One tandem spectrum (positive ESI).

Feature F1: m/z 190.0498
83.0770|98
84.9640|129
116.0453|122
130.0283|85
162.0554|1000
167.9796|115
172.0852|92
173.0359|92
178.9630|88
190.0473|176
Likely formula C10H7NO3 ([M+H]+, ion C10H8NO3+). Estimated probability 0.90. Retention time: 1.6 min.
Ranked candidates for C10H7NO3 [M+H]+: Kynurenic acid, O=C(O)c1cc(=O)c2ccccc2[nH]1: 0.39; 4-[(4-hydroxyphenyl)methylidene]-1,3-oxazol-5-one, O=C1OC=NC1=Cc1ccc(O)cc1: 0.09; (4-oxo-1H-quinolin-2-yl) formate, O=COc1cc(=O)c2ccccc2[nH]1: 0.05; not listed: 0.47
Fragment ions: m/z 162.0554 C9H8NO2+; m/z 190.0473 precursor

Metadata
Organism or sample type: Homo sapiens
Mass spectrometer: maXis
Sample: material: feces
Project: Danone fermentation study
Repository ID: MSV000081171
